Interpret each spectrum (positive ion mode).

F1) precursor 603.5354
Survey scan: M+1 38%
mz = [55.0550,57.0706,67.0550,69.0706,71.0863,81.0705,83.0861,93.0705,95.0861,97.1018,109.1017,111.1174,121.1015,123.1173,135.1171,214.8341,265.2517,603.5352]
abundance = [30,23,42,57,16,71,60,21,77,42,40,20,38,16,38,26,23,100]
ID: Ion formula C39H71O4+; adduct and structure open. Class: Glycerolipids. (p = 1.00). Elutes at 15.6 min.
Annotated peaks: 55.0550 C4H7+ | 57.0706 C4H9+ | 67.0550 C5H7+ | 69.0706 C5H9+ | 71.0863 C5H11+ | 81.0705 C6H9+ | 83.0861 C6H11+ | 93.0705 C7H9+ | 95.0861 C7H11+ | 97.1018 C7H13+ | 109.1017 C8H13+ | 111.1174 C8H15+ | 121.1015 C9H13+ | 123.1173 C9H15+ | 135.1171 C10H15+ | 603.5352 C39H71O4+ precursor

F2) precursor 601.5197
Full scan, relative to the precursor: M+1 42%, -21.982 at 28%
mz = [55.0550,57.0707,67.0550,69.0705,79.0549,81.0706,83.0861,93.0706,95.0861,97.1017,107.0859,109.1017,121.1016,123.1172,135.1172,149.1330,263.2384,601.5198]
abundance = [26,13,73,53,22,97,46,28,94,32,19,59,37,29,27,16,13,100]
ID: Ion formula C39H69O4+; adduct and structure open. Class: Glycerolipids. (p = 0.99). Elutes at 15.6 min.
Annotated peaks: 55.0550 C4H7+ | 57.0707 C4H9+ | 67.0550 C5H7+ | 69.0705 C5H9+ | 79.0549 C6H7+ | 81.0706 C6H9+ | 83.0861 C6H11+ | 93.0706 C7H9+ | 95.0861 C7H11+ | 97.1017 C7H13+ | 107.0859 C8H11+ | 109.1017 C8H13+ | 121.1016 C9H13+ | 123.1172 C9H15+ | 135.1172 C10H15+ | 149.1330 C11H17+ | 263.2384 C18H31O+ | 601.5198 C39H69O4+ precursor

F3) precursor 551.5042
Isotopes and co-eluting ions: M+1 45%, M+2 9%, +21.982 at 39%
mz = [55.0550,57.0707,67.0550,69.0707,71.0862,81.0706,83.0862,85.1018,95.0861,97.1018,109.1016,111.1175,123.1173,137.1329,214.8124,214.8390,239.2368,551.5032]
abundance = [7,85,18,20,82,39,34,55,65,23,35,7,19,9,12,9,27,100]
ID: Ion formula C35H67O4+; adduct and structure open. Class: Glycerolipids. (p = 1.00). Elutes at 15.6 min.
Annotated peaks: 55.0550 C4H7+ | 57.0707 C4H9+ | 67.0550 C5H7+ | 69.0707 C5H9+ | 71.0862 C5H11+ | 81.0706 C6H9+ | 83.0862 C6H11+ | 85.1018 C6H13+ | 95.0861 C7H11+ | 97.1018 C7H13+ | 109.1016 C8H13+ | 111.1175 C8H15+ | 123.1173 C9H15+ | 137.1329 C10H17+ | 239.2368 C16H31O+ | 551.5032 C35H67O4+ precursor

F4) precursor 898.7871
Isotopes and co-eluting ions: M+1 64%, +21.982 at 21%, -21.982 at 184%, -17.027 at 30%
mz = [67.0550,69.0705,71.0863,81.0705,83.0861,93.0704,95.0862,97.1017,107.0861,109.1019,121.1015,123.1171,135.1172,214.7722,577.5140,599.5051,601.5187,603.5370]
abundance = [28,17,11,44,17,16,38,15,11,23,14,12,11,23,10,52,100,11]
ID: Level 3: TG 54:5 | C57H100O6 | [M+NH4]+. Elutes at 15.7 min.
Annotated peaks: 67.0550 C5H7+ | 69.0705 C5H9+ | 71.0863 C5H11+ | 81.0705 C6H9+ | 83.0861 C6H11+ | 93.0704 C7H9+ | 95.0862 C7H11+ | 97.1017 C7H13+ | 107.0861 C8H11+ | 109.1019 C8H13+ | 121.1015 C9H13+ | 123.1171 C9H15+ | 135.1172 C10H15+ | 599.5051 C39H67O4+ | 601.5187 C39H69O4+ | 603.5370 C39H71O4+

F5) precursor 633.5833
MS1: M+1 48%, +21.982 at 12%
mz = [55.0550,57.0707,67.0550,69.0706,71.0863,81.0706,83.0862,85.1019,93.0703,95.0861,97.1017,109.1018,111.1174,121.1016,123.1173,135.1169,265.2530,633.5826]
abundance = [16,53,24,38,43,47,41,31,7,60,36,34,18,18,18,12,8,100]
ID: Ion formula C41H77O4+; adduct and structure open. Class: Glycerolipids. (p = 0.93). Elutes at 15.7 min.
Annotated peaks: 55.0550 C4H7+ | 57.0707 C4H9+ | 67.0550 C5H7+ | 69.0706 C5H9+ | 71.0863 C5H11+ | 81.0706 C6H9+ | 83.0862 C6H11+ | 85.1019 C6H13+ | 93.0703 C7H9+ | 95.0861 C7H11+ | 97.1017 C7H13+ | 109.1018 C8H13+ | 111.1174 C8H15+ | 121.1016 C9H13+ | 123.1173 C9H15+ | 135.1169 C10H15+ | 265.2530 C18H33O+ | 633.5826 C41H77O4+ precursor

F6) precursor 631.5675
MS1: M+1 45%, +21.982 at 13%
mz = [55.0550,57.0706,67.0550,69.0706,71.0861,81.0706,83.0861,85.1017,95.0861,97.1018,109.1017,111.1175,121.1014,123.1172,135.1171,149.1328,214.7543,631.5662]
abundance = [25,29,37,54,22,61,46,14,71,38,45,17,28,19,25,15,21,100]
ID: Ion formula C41H75O4+; adduct and structure open. Class: Glycerolipids. (p = 0.99). Elutes at 15.7 min.
Annotated peaks: 55.0550 C4H7+ | 57.0706 C4H9+ | 67.0550 C5H7+ | 69.0706 C5H9+ | 71.0861 C5H11+ | 81.0706 C6H9+ | 83.0861 C6H11+ | 85.1017 C6H13+ | 95.0861 C7H11+ | 97.1018 C7H13+ | 109.1017 C8H13+ | 111.1175 C8H15+ | 121.1014 C9H13+ | 123.1172 C9H15+ | 135.1171 C10H15+ | 149.1328 C11H17+ | 631.5662 C41H75O4+ precursor

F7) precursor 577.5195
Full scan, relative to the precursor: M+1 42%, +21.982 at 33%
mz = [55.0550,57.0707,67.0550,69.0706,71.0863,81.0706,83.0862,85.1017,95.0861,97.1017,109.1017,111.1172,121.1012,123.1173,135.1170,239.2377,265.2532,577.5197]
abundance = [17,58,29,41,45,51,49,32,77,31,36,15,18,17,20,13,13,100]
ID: Ion formula C37H69O4+; adduct and structure open. Class: Glycerolipids. (p = 1.00). Elutes at 15.7 min.
Annotated peaks: 55.0550 C4H7+ | 57.0707 C4H9+ | 67.0550 C5H7+ | 69.0706 C5H9+ | 71.0863 C5H11+ | 81.0706 C6H9+ | 83.0862 C6H11+ | 85.1017 C6H13+ | 95.0861 C7H11+ | 97.1017 C7H13+ | 109.1017 C8H13+ | 111.1172 C8H15+ | 121.1012 C9H13+ | 123.1173 C9H15+ | 135.1170 C10H15+ | 239.2377 C16H31O+ | 265.2532 C18H33O+ | 577.5197 C37H69O4+ precursor

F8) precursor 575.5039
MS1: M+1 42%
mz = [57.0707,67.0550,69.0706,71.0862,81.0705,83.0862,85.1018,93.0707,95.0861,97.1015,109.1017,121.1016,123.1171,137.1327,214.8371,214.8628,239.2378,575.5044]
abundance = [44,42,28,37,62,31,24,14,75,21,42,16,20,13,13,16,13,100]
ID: Ion formula C37H67O4+; adduct and structure open. Class: Glycerolipids. (p = 1.00). Elutes at 15.7 min.
Annotated peaks: 57.0707 C4H9+ | 67.0550 C5H7+ | 69.0706 C5H9+ | 71.0862 C5H11+ | 81.0705 C6H9+ | 83.0862 C6H11+ | 85.1018 C6H13+ | 93.0707 C7H9+ | 95.0861 C7H11+ | 97.1015 C7H13+ | 109.1017 C8H13+ | 121.1016 C9H13+ | 123.1171 C9H15+ | 137.1327 C10H17+ | 239.2378 C16H31O+ | 575.5044 C37H67O4+ precursor

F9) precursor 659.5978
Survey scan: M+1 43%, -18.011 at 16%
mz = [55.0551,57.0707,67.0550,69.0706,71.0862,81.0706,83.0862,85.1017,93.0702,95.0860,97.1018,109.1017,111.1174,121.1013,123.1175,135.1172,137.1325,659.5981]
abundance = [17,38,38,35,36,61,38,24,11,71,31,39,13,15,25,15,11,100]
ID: Ion formula C43H79O4+; adduct and structure open. Class: Glycerolipids. (p = 0.95). Elutes at 15.7 min.
Annotated peaks: 55.0551 C4H7+ | 57.0707 C4H9+ | 67.0550 C5H7+ | 69.0706 C5H9+ | 71.0862 C5H11+ | 81.0706 C6H9+ | 83.0862 C6H11+ | 85.1017 C6H13+ | 93.0702 C7H9+ | 95.0860 C7H11+ | 97.1018 C7H13+ | 109.1017 C8H13+ | 111.1174 C8H15+ | 121.1013 C9H13+ | 123.1175 C9H15+ | 135.1172 C10H15+ | 137.1325 C10H17+ | 659.5981 C43H79O4+ precursor

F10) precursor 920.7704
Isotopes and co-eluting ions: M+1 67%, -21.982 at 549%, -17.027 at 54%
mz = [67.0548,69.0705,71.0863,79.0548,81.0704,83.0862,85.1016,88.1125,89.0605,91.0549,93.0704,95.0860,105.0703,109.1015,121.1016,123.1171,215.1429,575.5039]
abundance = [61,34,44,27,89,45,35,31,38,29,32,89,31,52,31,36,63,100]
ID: Ion formula C57H103NNaO6+; adduct and structure open. This ion alone may not settle the call. (p = 0.94). Elutes at 15.7 min.
Annotated peaks: 67.0548 C5H7+ | 69.0705 C5H9+ | 71.0863 C5H11+ | 79.0548 C6H7+ | 81.0704 C6H9+ | 83.0862 C6H11+ | 85.1016 C6H13+ | 88.1125 C5H14N+ | 91.0549 C7H7+ | 93.0704 C7H9+ | 95.0860 C7H11+ | 105.0703 C8H9+ | 109.1015 C8H13+ | 121.1016 C9H13+ | 123.1171 C9H15+ | 215.1429 C15H19O+

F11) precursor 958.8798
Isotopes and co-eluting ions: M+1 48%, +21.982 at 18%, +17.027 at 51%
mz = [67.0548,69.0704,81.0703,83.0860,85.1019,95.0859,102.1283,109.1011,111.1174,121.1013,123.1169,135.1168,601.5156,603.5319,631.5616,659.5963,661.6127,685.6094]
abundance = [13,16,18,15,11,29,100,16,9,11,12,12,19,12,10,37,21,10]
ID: Ion formula C61H116NO6+; adduct and structure open. Class: Glycerolipids. (p = 0.99). Elutes at 15.7 min.
Annotated peaks: 67.0548 C5H7+ | 69.0704 C5H9+ | 81.0703 C6H9+ | 83.0860 C6H11+ | 85.1019 C6H13+ | 95.0859 C7H11+ | 109.1011 C8H13+ | 111.1174 C8H15+ | 121.1013 C9H13+ | 123.1169 C9H15+ | 135.1168 C10H15+ | 661.6127 C43H81O4+

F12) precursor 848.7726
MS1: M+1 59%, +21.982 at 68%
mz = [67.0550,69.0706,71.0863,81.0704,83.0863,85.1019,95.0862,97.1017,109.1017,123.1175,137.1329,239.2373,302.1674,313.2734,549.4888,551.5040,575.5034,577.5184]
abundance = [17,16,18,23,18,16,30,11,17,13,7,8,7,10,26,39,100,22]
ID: Level 3: TG 50:2 | C53H98O6 | [M+NH4]+. Sum composition; the individual chains are not resolved. Elutes at 15.7 min.
Annotated peaks: 67.0550 C5H7+ | 69.0706 C5H9+ | 71.0863 C5H11+ | 81.0704 C6H9+ | 83.0863 C6H11+ | 85.1019 C6H13+ | 95.0862 C7H11+ | 97.1017 C7H13+ | 109.1017 C8H13+ | 123.1175 C9H15+ | 137.1329 C10H17+ | 239.2373 C16H31O+ | 549.4888 C35H65O4+ | 551.5040 C35H67O4+ | 575.5034 C37H67O4+

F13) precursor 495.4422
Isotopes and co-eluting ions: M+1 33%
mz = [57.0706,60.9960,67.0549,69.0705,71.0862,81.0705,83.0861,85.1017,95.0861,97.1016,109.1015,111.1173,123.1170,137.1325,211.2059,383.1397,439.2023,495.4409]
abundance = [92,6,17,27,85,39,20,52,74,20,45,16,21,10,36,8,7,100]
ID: Ion formula C31H59O4+; adduct and structure open. Class: Glycerolipids. (p = 1.00). Elutes at 15.7 min.
Annotated peaks: 57.0706 C4H9+ | 67.0549 C5H7+ | 69.0705 C5H9+ | 71.0862 C5H11+ | 81.0705 C6H9+ | 83.0861 C6H11+ | 85.1017 C6H13+ | 95.0861 C7H11+ | 97.1016 C7H13+ | 109.1015 C8H13+ | 111.1173 C8H15+ | 123.1170 C9H15+ | 137.1325 C10H17+ | 211.2059 C14H27O+ | 495.4409 C31H59O4+ precursor

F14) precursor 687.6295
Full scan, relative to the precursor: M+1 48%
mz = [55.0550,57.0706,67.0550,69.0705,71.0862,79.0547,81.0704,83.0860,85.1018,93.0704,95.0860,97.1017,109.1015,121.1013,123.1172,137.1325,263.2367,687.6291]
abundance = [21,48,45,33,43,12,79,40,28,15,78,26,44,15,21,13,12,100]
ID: Ion formula C45H83O4+; adduct and structure open. (p = 0.93). Elutes at 15.8 min.
Annotated peaks: 55.0550 C4H7+ | 57.0706 C4H9+ | 67.0550 C5H7+ | 69.0705 C5H9+ | 71.0862 C5H11+ | 79.0547 C6H7+ | 81.0704 C6H9+ | 83.0860 C6H11+ | 85.1018 C6H13+ | 93.0704 C7H9+ | 95.0860 C7H11+ | 97.1017 C7H13+ | 109.1015 C8H13+ | 121.1013 C9H13+ | 123.1172 C9H15+ | 137.1325 C10H17+ | 263.2367 C18H31O+ | 687.6291 C45H83O4+ precursor

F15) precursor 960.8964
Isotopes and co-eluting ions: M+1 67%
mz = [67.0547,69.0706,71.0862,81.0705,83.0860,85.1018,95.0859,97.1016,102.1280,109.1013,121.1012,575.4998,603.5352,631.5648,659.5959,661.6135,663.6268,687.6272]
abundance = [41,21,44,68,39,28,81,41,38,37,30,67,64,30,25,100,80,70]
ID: Ion formula C61H118NO6+; adduct and structure open. Class: Glycerolipids. (p = 1.00). Elutes at 15.8 min.
Annotated peaks: 67.0547 C5H7+ | 69.0706 C5H9+ | 71.0862 C5H11+ | 81.0705 C6H9+ | 83.0860 C6H11+ | 85.1018 C6H13+ | 95.0859 C7H11+ | 97.1016 C7H13+ | 109.1013 C8H13+ | 121.1012 C9H13+ | 603.5352 C39H71O4+ | 661.6135 C43H81O4+

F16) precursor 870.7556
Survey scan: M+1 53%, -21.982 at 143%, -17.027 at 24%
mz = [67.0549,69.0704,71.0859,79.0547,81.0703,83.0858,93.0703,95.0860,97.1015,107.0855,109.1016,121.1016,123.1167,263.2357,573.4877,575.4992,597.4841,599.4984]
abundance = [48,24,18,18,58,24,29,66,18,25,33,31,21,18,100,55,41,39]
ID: Ion formula probably C55H100NO6+. Elutes at 15.8 min.
Annotated peaks: 67.0549 C5H7+ | 69.0704 C5H9+ | 71.0859 C5H11+ | 79.0547 C6H7+ | 81.0703 C6H9+ | 83.0858 C6H11+ | 93.0703 C7H9+ | 95.0860 C7H11+ | 97.1015 C7H13+ | 107.0855 C8H11+ | 109.1016 C8H13+ | 121.1016 C9H13+ | 123.1167 C9H15+ | 573.4877 C37H65O4+

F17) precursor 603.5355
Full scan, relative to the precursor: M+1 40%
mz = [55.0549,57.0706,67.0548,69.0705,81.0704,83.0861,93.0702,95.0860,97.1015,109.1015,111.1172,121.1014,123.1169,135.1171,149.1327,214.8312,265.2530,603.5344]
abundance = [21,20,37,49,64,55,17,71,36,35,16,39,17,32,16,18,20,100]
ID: Ion formula C39H71O4+; adduct and structure open. Class: Glycerolipids. (p = 1.00). Elutes at 15.8 min.
Annotated peaks: 55.0549 C4H7+ | 57.0706 C4H9+ | 67.0548 C5H7+ | 69.0705 C5H9+ | 81.0704 C6H9+ | 83.0861 C6H11+ | 93.0702 C7H9+ | 95.0860 C7H11+ | 97.1015 C7H13+ | 109.1015 C8H13+ | 111.1172 C8H15+ | 121.1014 C9H13+ | 123.1169 C9H15+ | 135.1171 C10H15+ | 149.1327 C11H17+ | 265.2530 C18H33O+ | 603.5344 C39H71O4+ precursor

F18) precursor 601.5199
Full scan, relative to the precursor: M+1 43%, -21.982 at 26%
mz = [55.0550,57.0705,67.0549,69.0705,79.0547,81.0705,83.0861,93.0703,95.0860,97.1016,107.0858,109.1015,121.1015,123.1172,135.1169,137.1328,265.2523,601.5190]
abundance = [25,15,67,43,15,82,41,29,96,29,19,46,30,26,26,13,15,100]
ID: Ion formula C39H69O4+; adduct and structure open. Class: Glycerolipids. (p = 0.99). Elutes at 15.8 min.
Annotated peaks: 55.0550 C4H7+ | 57.0705 C4H9+ | 67.0549 C5H7+ | 69.0705 C5H9+ | 79.0547 C6H7+ | 81.0705 C6H9+ | 83.0861 C6H11+ | 93.0703 C7H9+ | 95.0860 C7H11+ | 97.1016 C7H13+ | 107.0858 C8H11+ | 109.1015 C8H13+ | 121.1015 C9H13+ | 123.1172 C9H15+ | 135.1169 C10H15+ | 137.1328 C10H17+ | 601.5190 C39H69O4+ precursor

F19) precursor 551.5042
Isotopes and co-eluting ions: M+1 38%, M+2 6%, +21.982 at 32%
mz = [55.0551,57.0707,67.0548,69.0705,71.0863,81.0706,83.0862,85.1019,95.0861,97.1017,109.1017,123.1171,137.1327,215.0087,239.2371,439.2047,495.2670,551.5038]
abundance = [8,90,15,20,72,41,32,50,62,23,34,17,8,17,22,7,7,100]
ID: Ion formula C35H67O4+; adduct and structure open. Class: Glycerolipids. (p = 1.00). Elutes at 15.8 min.
Annotated peaks: 55.0551 C4H7+ | 57.0707 C4H9+ | 67.0548 C5H7+ | 69.0705 C5H9+ | 71.0863 C5H11+ | 81.0706 C6H9+ | 83.0862 C6H11+ | 85.1019 C6H13+ | 95.0861 C7H11+ | 97.1017 C7H13+ | 109.1017 C8H13+ | 123.1171 C9H15+ | 137.1327 C10H17+ | 239.2371 C16H31O+ | 551.5038 C35H67O4+ precursor

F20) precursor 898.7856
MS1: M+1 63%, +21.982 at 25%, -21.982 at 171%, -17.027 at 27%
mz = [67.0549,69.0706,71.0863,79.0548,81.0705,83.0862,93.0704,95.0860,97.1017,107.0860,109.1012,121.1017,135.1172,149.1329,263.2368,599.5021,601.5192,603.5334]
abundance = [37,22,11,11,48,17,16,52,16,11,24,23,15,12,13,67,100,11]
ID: triacylglycerol; TG 54:5; C57H100O6; [M+NH4]+. Elutes at 15.9 min.
Annotated peaks: 67.0549 C5H7+ | 69.0706 C5H9+ | 71.0863 C5H11+ | 79.0548 C6H7+ | 81.0705 C6H9+ | 83.0862 C6H11+ | 93.0704 C7H9+ | 95.0860 C7H11+ | 97.1017 C7H13+ | 107.0860 C8H11+ | 109.1012 C8H13+ | 121.1017 C9H13+ | 135.1172 C10H15+ | 149.1329 C11H17+ | 263.2368 C18H31O+ | 601.5192 C39H69O4+

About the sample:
Source: Mus musculus
Mass spectrometer: Thermo Q Exactive HF-X Orbitrap
Material: liver
Extract: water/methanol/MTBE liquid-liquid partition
Genotype: p53 K316P mutant
Method: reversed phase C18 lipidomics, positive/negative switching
Strain: C57BL/6J
This injection: experimental factor(s): p53 K316P m/m
Title: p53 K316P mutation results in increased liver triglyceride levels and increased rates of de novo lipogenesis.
